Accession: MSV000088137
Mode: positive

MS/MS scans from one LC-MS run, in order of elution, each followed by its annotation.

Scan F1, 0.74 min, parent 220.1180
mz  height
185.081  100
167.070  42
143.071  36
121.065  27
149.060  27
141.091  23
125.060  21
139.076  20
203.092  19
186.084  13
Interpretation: Likely formula C9H14O5 ([M+NH4]+, ion C9H18NO5+). Confidence 0.99.
Chance of each structure for C9H14O5 [M+NH4]+: 0.04 3-hydroxy-4-(6-oxooxan-2-yl)butanoic acid, O=C(O)CC(O)CC1CCCC(=O)O1; 0.04 4-oxononanedioic acid, O=C(O)CCCCC(=O)CCC(=O)O; 0.03 O=C(O)CCC1CCC(CC(=O)O)O1 (in silico); 0.89 not listed
Peak formulas, by exact mass: 121.065 = C8H9O+ loss of CH9NO4; 125.060 = C7H9O2+ loss of C2H9NO3; 139.076 = C8H11O2+ loss of CH7NO3; 141.091 = C8H13O2+ loss of CH5NO3; 143.071 = C7H11O3+ loss of C2H7NO2; 149.060 = C9H9O2+ loss of H9NO3; 167.070 = C9H11O3+ loss of 2 H2O + NH3; 185.081 = C9H13O4+ loss of H2O + NH3; 203.092 = C9H15O5+ loss of NH3

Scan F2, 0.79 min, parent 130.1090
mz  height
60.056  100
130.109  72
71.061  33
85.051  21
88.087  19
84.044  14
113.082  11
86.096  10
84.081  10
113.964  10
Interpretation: Likely formula C4H11N5 ([M+H]+, ion C4H12N5+). Confidence 0.98.
Peak formulas, by exact mass: 71.061 = C3H7N2+ loss of CH5N3; 88.087 = C3H10N3+ loss of CH2N2; 113.082 = C4H9N4+ loss of NH3; 130.109 = precursor

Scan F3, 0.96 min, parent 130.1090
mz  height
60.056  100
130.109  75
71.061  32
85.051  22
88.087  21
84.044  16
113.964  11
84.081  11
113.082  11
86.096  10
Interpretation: Likely formula C4H11N5 ([M+H]+, ion C4H12N5+). Confidence 0.98.
Peak formulas, by exact mass: 71.061 = C3H7N2+ loss of CH5N3; 88.087 = C3H10N3+ loss of CH2N2; 113.082 = C4H9N4+ loss of NH3; 130.109 = precursor

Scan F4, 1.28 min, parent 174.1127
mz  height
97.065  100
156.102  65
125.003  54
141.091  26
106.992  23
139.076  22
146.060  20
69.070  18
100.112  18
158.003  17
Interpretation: The ion is C8H16NO3+. Confidence 1.00.
Peak formulas, by exact mass: 69.070 = C5H9+; 97.065 = C6H9O+ loss of C2H7NO2; 100.112 = C6H14N+ loss of C2H2O3; 139.076 = C8H11O2+ loss of H2O + NH3; 156.102 = C8H14NO2+ loss of H2O

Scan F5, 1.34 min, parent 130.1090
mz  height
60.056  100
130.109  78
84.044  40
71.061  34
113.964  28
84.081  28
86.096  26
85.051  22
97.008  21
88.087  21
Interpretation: Likely formula C4H11N5 ([M+H]+, ion C4H12N5+). Confidence 0.99.
Peak formulas, by exact mass: 71.061 = C3H7N2+ loss of CH5N3; 88.087 = C3H10N3+ loss of CH2N2; 130.109 = precursor

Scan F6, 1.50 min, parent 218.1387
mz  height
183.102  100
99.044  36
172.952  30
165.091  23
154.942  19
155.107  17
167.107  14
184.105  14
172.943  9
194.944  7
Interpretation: Likely formula C10H16O4 ([M+NH4]+, ion C10H20NO4+). Confidence 0.94.
Chance of each structure for C10H16O4 [M+NH4]+: 0.17 6,9-dioxo-decanoic acid, CC(=O)CCC(=O)CCCCC(=O)O; 0.83 not listed
Peak formulas, by exact mass: 99.044 = C5H7O2+; 155.107 = C9H15O2+ loss of CH5NO2; 165.091 = C10H13O2+ loss of 2 H2O + NH3; 183.102 = C10H15O3+ loss of H2O + NH3

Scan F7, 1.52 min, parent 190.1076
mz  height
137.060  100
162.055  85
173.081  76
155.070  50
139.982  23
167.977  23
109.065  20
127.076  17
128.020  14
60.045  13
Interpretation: Likely formula C8H12O4 ([M+NH4]+, ion C8H16NO4+). Confidence 0.91.
Peak formulas, by exact mass: 109.065 = C7H9O+ loss of CH7NO3; 127.076 = C7H11O2+ loss of CH5NO2; 137.060 = C8H9O2+ loss of 2 H2O + NH3; 155.070 = C8H11O3+ loss of H2O + NH3; 173.081 = C8H13O4+ loss of NH3

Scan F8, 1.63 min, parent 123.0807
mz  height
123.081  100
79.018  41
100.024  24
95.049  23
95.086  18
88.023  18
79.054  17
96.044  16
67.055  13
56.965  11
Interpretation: Likely formula C8H10O ([M+H]+, ion C8H11O+). Confidence 0.92.
Peak formulas, by exact mass: 67.055 = C5H7+ loss of C3H4O; 79.018 = C5H3O+ loss of C3H8; 79.054 = C6H7+ loss of C2H4O; 95.049 = C6H7O+ loss of C2H4; 95.086 = C7H11+ loss of CO; 123.081 = precursor

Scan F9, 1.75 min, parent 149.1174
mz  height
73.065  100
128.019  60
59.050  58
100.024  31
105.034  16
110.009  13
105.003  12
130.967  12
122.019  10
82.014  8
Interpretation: Likely formula C7H16O3 ([M+H]+, ion C7H17O3+). Confidence 0.98.
Peak formulas, by exact mass: 59.050 = C3H7O+ loss of C4H10O2; 73.065 = C4H9O+ loss of C3H8O2

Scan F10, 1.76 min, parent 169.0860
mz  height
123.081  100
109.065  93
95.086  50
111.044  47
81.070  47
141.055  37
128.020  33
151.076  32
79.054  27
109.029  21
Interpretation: Likely formula C9H12O3 ([M+H]+, ion C9H13O3+). Confidence 0.87.
Peak formulas, by exact mass: 79.054 = C6H7+ loss of C3H6O3; 81.070 = C6H9+ loss of C3H4O3; 95.086 = C7H11+ loss of C2H2O3; 109.029 = C6H5O2+ loss of C3H8O; 109.065 = C7H9O+ loss of C2H4O2; 111.044 = C6H7O2+ loss of C3H6O; 123.081 = C8H11O+ loss of CH2O2; 141.055 = C7H9O3+ loss of C2H4; 151.076 = C9H11O2+ loss of H2O

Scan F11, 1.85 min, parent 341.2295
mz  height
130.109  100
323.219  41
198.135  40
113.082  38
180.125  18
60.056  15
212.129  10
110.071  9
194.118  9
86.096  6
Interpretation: Best ion formula, uncertain: C15H29N6O3+. Confidence 0.51.
Peak formulas, by exact mass: 86.096 = C5H12N+; 110.071 = C5H8N3+; 113.082 = C4H9N4+; 180.125 = C8H14N5+; 194.118 = C11H16NO2+; 198.135 = C8H16N5O+; 212.129 = C11H18NO3+; 323.219 = C15H27N6O2+ loss of H2O

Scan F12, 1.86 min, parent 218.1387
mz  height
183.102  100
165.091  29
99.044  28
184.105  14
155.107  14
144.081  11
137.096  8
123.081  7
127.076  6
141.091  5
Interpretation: Likely formula C10H16O4 ([M+NH4]+, ion C10H20NO4+). Confidence 0.99.
Chance of each structure for C10H16O4 [M+NH4]+: 0.18 6,9-dioxo-decanoic acid, CC(=O)CCC(=O)CCCCC(=O)O; 0.82 not listed
Peak formulas, by exact mass: 99.044 = C5H7O2+; 123.081 = C8H11O+ loss of C2H9NO3; 127.076 = C7H11O2+ loss of C3H9NO2; 137.096 = C9H13O+ loss of CH7NO3; 141.091 = C8H13O2+ loss of C2H7NO2; 155.107 = C9H15O2+ loss of CH5NO2; 165.091 = C10H13O2+ loss of 2 H2O + NH3; 183.102 = C10H15O3+ loss of H2O + NH3

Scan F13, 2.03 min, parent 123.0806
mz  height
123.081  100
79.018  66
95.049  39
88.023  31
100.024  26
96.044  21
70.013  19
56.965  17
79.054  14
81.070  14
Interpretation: The ion is C8H11O+. May be an in-source fragment. Confidence 0.99.
Peak formulas, by exact mass: 79.018 = C5H3O+ loss of C3H8; 79.054 = C6H7+ loss of C2H4O; 81.070 = C6H9+ loss of C2H2O; 95.049 = C6H7O+ loss of C2H4; 123.081 = precursor

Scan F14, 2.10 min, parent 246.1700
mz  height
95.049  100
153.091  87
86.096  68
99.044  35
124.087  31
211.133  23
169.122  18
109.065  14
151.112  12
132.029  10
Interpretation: The ion is C12H24NO4+. Confidence 1.00.
Peak formulas, by exact mass: 95.049 = C6H7O+; 99.044 = C5H7O2+; 109.065 = C7H9O+; 151.112 = C10H15O+ loss of C2H9NO3; 153.091 = C9H13O2+ loss of C3H11NO2; 169.122 = C10H17O2+ loss of C2H7NO2; 211.133 = C12H19O3+ loss of H2O + NH3

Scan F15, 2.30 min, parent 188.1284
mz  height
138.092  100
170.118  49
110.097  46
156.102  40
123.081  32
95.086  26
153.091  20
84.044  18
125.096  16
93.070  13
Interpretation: Likely formula C9H17NO3 ([M+H]+, ion C9H18NO3+). Confidence 0.75.
Peak formulas, by exact mass: 84.044 = C4H6NO+; 93.070 = C7H9+ loss of C2H9NO3; 95.086 = C7H11+ loss of C2H7NO3; 110.097 = C7H12N+ loss of C2H6O3; 123.081 = C8H11O+ loss of CH7NO2; 125.096 = C8H13O+ loss of CH5NO2; 138.092 = C8H12NO+ loss of CH6O2; 153.091 = C9H13O2+ loss of H2O + NH3; 156.102 = C8H14NO2+ loss of CH4O; 170.118 = C9H16NO2+ loss of H2O

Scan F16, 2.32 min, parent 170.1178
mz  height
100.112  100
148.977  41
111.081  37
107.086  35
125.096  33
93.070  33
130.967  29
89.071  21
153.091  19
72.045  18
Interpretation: The ion is C9H16NO2+. Confidence 1.00.
Peak formulas, by exact mass: 72.045 = C3H6NO+ loss of C6H10O; 93.070 = C7H9+ loss of C2H7NO2; 100.112 = C6H14N+ loss of C3H2O2; 107.086 = C8H11+ loss of CH5NO2; 111.081 = C7H11O+ loss of C2H5NO; 125.096 = C8H13O+ loss of CH3NO; 153.091 = C9H13O2+ loss of NH3

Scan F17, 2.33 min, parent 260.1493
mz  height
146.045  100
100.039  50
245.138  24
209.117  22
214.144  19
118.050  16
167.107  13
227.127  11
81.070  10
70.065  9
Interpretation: Likely formula C12H21NO5 ([M+H]+, ion C12H22NO5+). Confidence 0.96.
Peak formulas, by exact mass: 70.065 = C4H8N+; 81.070 = C6H9+; 100.039 = C4H6NO2+; 118.050 = C4H8NO3+; 146.045 = C5H8NO4+; 167.107 = C10H15O2+ loss of C2H7NO3; 214.144 = C11H20NO3+ loss of CH2O2

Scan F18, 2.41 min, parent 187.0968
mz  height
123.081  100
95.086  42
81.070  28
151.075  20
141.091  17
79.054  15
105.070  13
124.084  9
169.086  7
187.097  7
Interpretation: The ion is C9H15O4+. Confidence 1.00.
Peak formulas, by exact mass: 79.054 = C6H7+; 81.070 = C6H9+; 95.086 = C7H11+ loss of C2H4O4; 105.070 = C8H9+ loss of CH6O4; 123.081 = C8H11O+ loss of CH2O2 + H2O; 141.091 = C8H13O2+ loss of CH2O2; 151.075 = C9H11O2+ loss of 2 H2O; 169.086 = C9H13O3+ loss of H2O; 187.097 = precursor

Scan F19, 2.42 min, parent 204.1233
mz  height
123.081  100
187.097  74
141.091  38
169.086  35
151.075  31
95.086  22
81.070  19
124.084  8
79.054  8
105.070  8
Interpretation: The ion is C9H18NO4+. Confidence 1.00.
Peak formulas, by exact mass: 79.054 = C6H7+; 81.070 = C6H9+; 95.086 = C7H11+; 105.070 = C8H9+ loss of CH9NO4; 123.081 = C8H11O+ loss of CH7NO3; 141.091 = C8H13O2+ loss of CH5NO2; 151.075 = C9H11O2+ loss of 2 H2O + NH3; 169.086 = C9H13O3+ loss of H2O + NH3; 187.097 = C9H15O4+ loss of NH3

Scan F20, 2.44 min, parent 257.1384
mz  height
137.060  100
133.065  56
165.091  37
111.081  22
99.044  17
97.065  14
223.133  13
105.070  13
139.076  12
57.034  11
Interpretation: Likely formula C13H20O5 ([M+H]+, ion C13H21O5+). Confidence 0.95.
Chance of each structure for C13H20O5 [M+H]+: 0.17 2-[4-(3-Hydroxypropyl)-2-methoxyphenoxy]-1,3-propanediol, COc1cc(CCCO)ccc1OC(CO)CO; 0.83 not listed
Peak formulas, by exact mass: 57.034 = C3H5O+; 97.065 = C6H9O+; 99.044 = C5H7O2+; 105.070 = C8H9+; 111.081 = C7H11O+; 133.065 = C9H9O+; 137.060 = C8H9O2+; 139.076 = C8H11O2+; 165.091 = C10H13O2+ loss of C3H8O3

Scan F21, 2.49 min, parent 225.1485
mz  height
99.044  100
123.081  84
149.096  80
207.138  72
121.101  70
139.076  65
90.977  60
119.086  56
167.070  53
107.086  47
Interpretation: The ion is C13H21O3+. Confidence 1.00.
Peak formulas, by exact mass: 99.044 = C5H7O2+; 107.086 = C8H11+; 119.086 = C9H11+; 121.101 = C9H13+; 123.081 = C8H11O+; 139.076 = C8H11O2+ loss of C5H10O; 149.096 = C10H13O+ loss of C3H8O2; 167.070 = C9H11O3+ loss of C4H10; 207.138 = C13H19O2+ loss of H2O

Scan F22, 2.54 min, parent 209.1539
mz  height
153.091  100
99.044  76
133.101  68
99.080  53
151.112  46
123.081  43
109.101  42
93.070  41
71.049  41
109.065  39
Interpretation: The ion is C13H21O2+. Confidence 1.00.
Peak formulas, by exact mass: 71.049 = C4H7O+; 93.070 = C7H9+; 99.044 = C5H7O2+; 99.080 = C6H11O+; 109.065 = C7H9O+; 109.101 = C8H13+; 123.081 = C8H11O+ loss of C5H10O; 133.101 = C10H13+ loss of C3H8O2; 151.112 = C10H15O+ loss of C3H6O; 153.091 = C9H13O2+ loss of C4H8

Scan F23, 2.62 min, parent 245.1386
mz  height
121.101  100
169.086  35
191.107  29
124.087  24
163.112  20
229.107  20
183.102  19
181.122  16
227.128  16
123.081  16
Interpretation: Likely formula C12H20O5 ([M+H]+, ion C12H21O5+). Confidence 0.94.
Peak formulas, by exact mass: 121.101 = C9H13+; 123.081 = C8H11O+; 163.112 = C11H15O+ loss of CH6O4; 169.086 = C9H13O3+ loss of C3H8O2; 181.122 = C11H17O2+ loss of CH2O2 + H2O; 183.102 = C10H15O3+ loss of C2H6O2; 191.107 = C12H15O2+ loss of 3 H2O; 227.128 = C12H19O4+ loss of H2O; 229.107 = C11H17O5+ loss of CH4

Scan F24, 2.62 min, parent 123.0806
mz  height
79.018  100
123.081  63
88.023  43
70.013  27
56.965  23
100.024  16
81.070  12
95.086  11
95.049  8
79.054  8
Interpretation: Likely formula C8H10O ([M+H]+, ion C8H11O+). Confidence 0.99.
Peak formulas, by exact mass: 79.018 = C5H3O+ loss of C3H8; 79.054 = C6H7+ loss of C2H4O; 81.070 = C6H9+ loss of C2H2O; 95.049 = C6H7O+ loss of C2H4; 95.086 = C7H11+ loss of CO; 123.081 = precursor

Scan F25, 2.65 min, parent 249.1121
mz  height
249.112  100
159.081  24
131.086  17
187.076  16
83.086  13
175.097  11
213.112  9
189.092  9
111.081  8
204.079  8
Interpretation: The ion is C14H17O4+. Confidence 1.00.
Peak formulas, by exact mass: 83.086 = C6H11+; 111.081 = C7H11O+; 131.086 = C10H11+; 159.081 = C11H11O+ loss of C3H6O3; 187.076 = C12H11O2+ loss of C2H6O2; 189.092 = C12H13O2+ loss of C2H4O2; 204.079 = C12H12O3+•; 249.112 = precursor

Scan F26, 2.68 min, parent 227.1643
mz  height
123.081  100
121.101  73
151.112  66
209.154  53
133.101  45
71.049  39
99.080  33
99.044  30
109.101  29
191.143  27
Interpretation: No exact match. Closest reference: 7-methylidene-10-oxo-4-propan-2-ylundec-5-enoic acid, C=C(C=CC(CCC(=O)O)C(C)C)CCC(C)=O ([M+H]+ 253.1798), shifted by -26.0157 (-C2H2). That gives C13H22O3 ([M+H]+). The formula is firmer than the structure.
Peak formulas, by exact mass: 71.049 = C4H7O+; 99.044 = C5H7O2+; 109.101 = C8H13+; 121.101 = C9H13+; 123.081 = C8H11O+; 133.101 = C10H13+ loss of C3H10O3; 151.112 = C10H15O+ loss of C3H8O2; 191.143 = C13H19O+ loss of 2 H2O; 209.154 = C13H21O2+ loss of H2O

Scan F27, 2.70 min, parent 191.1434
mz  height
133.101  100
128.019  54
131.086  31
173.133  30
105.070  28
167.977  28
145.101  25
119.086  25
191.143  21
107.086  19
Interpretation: The ion is C13H19O+. Confidence 1.00.
Peak formulas, by exact mass: 105.070 = C8H9+ loss of C5H10O; 107.086 = C8H11+ loss of C5H8O; 119.086 = C9H11+ loss of C4H8O; 131.086 = C10H11+ loss of C3H8O; 133.101 = C10H13+ loss of C3H6O; 145.101 = C11H13+ loss of C2H6O; 173.133 = C13H17+ loss of H2O; 191.143 = precursor

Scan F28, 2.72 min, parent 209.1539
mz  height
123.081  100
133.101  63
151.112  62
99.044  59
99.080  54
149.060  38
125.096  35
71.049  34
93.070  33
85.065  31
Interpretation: The ion is C13H21O2+. Confidence 1.00.
Peak formulas, by exact mass: 71.049 = C4H7O+; 85.065 = C5H9O+; 93.070 = C7H9+; 99.044 = C5H7O2+; 99.080 = C6H11O+; 123.081 = C8H11O+ loss of C5H10O; 125.096 = C8H13O+ loss of C5H8O; 133.101 = C10H13+ loss of C3H8O2; 151.112 = C10H15O+ loss of C3H6O

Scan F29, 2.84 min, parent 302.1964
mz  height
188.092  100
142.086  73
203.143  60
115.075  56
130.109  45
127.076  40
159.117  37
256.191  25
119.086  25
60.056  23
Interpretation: The ion is C15H28NO5+. Confidence 0.99.
Peak formulas, by exact mass: 115.075 = C6H11O2+; 119.086 = C9H11+; 127.076 = C7H11O2+; 142.086 = C7H12NO2+; 159.117 = C12H15+; 188.092 = C8H14NO4+; 203.143 = C14H19O+ loss of CH9NO4; 256.191 = C14H26NO3+ loss of CH2O2

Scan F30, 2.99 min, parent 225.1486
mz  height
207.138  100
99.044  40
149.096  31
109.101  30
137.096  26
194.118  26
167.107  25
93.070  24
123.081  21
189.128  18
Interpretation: Likely formula C13H20O3 ([M+H]+, ion C13H21O3+). Confidence 0.95.
Peak formulas, by exact mass: 93.070 = C7H9+; 99.044 = C5H7O2+; 109.101 = C8H13+; 123.081 = C8H11O+; 137.096 = C9H13O+ loss of C4H8O2; 149.096 = C10H13O+ loss of C3H8O2; 167.107 = C10H15O2+ loss of C3H6O; 189.128 = C13H17O+ loss of 2 H2O; 207.138 = C13H19O2+ loss of H2O
